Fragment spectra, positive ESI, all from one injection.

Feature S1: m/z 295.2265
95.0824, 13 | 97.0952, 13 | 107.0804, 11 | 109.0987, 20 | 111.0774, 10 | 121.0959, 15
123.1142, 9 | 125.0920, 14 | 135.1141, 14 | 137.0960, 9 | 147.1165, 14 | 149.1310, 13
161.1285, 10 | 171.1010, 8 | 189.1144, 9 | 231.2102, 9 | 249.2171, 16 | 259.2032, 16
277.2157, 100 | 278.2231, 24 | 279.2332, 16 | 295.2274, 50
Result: The ion is C18H31O3+. RT 4.1 min.
Peak formulas, by exact mass: 295.2274 precursor; 277.2157 C18H29O2+ loss of H2O; 259.2032 C18H27O+ loss of 2 H2O; 231.2102 C17H27+ loss of CH2O2 + H2O; 171.1010 C9H15O3+; 149.1310 C11H17+; 147.1165 C11H15+; 137.0960 C9H13O+

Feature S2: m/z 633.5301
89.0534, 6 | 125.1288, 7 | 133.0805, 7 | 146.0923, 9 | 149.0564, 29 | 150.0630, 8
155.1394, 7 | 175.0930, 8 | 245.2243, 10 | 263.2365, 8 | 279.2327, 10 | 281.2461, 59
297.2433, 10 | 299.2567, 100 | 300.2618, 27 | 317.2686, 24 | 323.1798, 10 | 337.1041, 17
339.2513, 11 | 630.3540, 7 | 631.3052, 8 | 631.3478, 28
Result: The ion is C36H73O8+. RT 4.3 min.
Peak formulas, by exact mass: 339.2513 C20H35O4+; 317.2686 C18H37O4+; 299.2567 C18H35O3+; 297.2433 C18H33O3+; 281.2461 C18H33O2+; 279.2327 C18H31O2+; 263.2365 C18H31O+; 245.2243 C18H29+

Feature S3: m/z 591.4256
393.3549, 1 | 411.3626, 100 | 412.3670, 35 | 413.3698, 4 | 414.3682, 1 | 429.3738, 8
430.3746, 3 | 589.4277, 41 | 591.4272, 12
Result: C35H59O7+; most likely C35H58O7 as [M+H]+. No structure assigned. RT 5.3 min.
Peak formulas, by exact mass: 591.4272 precursor; 429.3738 C29H49O2+; 411.3626 C29H47O+
Ranked candidates for C35H58O7 [M+H]+: 0.47 CCC(CCC(C)C1CCC2C3C(=O)C=C4CC(OC5OC(CO)C(O)C(O)C5O)CCC4(C)C3CCC12C)C(C)C; 0.53 not listed

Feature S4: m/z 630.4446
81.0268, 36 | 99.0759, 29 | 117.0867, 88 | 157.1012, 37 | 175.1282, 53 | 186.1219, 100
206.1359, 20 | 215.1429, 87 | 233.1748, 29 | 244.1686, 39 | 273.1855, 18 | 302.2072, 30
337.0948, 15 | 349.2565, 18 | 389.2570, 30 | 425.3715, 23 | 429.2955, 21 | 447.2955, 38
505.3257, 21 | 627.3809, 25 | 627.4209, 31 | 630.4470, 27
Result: Unassigned. RT 5.5 min.

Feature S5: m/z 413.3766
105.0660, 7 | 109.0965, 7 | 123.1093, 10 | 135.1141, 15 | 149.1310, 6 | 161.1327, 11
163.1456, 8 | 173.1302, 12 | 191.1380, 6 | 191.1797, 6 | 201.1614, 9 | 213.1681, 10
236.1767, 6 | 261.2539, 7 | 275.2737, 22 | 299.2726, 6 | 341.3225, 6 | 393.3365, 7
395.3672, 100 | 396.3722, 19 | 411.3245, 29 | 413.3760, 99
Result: The ion is C29H49O+. RT 5.7 min.
Peak formulas, by exact mass: 413.3760 precursor; 395.3672 C29H47+ loss of H2O; 299.2726 C22H35+; 275.2737 C20H35+; 261.2539 C19H33+; 201.1614 C15H21+; 191.1797 C14H23+; 173.1302 C13H17+; 161.1327 C12H17+; 149.1310 C11H17+
Ranked candidates for C29H48O [M+H]+: 0.20 4,4-dimethyl-8,14-cholestadien-3beta-ol, CC(C)CCCC(C)C1CC=C2C3=C(CCC21C)C1(C)CCC(O)C(C)(C)C1CC3; 0.04 CCC(C)=C(C)CCC(C)C1CCC2C3CC=C4CC(O)CCC4(C)C3CCC12C; 0.76 not listed

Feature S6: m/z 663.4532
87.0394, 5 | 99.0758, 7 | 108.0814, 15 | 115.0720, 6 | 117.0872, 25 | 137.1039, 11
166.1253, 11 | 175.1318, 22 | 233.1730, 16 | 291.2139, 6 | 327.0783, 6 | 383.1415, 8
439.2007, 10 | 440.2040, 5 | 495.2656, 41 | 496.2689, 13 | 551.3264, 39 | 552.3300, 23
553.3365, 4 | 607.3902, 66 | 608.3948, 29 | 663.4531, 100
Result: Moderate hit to Tris(2,4-di-tert-butylphenyl)phosphate, CC(C)(C)c1ccc(OP(=O)(Oc2ccc(C(C)(C)C)cc2C(C)(C)C)Oc2ccc(C(C)(C)C)cc2C(C)(C)C)c(C(C)(C)C)c1; C42H63O4P as [M+H]+. The formula is firmer than the structure. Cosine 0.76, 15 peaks. RT 6.3 min.
Peak formulas, by exact mass: 663.4531 precursor; 607.3902 C38H56O4P+ loss of C4H8; 553.3365 C34H50O4P+; 551.3264 C34H48O4P+; 495.2656 C30H40O4P+; 439.2007 C26H32O4P+; 383.1415 C22H24O4P+

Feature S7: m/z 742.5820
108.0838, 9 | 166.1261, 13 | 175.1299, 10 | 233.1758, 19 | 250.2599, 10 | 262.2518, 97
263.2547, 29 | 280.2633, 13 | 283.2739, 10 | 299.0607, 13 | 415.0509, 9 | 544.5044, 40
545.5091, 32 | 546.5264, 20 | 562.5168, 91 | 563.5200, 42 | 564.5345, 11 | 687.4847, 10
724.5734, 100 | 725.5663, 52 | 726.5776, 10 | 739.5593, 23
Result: C42H80NO9+; most likely C42H79NO9 as [M+H]+. No structure assigned. RT 6.5 min.
Peak formulas, by exact mass: 724.5734 C42H78NO8+ loss of H2O; 564.5345 C36H70NO3+; 562.5168 C36H68NO3+; 546.5264 C36H68NO2+; 544.5044 C36H66NO2+; 280.2633 C18H34NO+; 262.2518 C18H32N+

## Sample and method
Source: Homo sapiens
Instrument: maXis
Material: skin
Clinical group: healthy
Study: DrugMetabolism
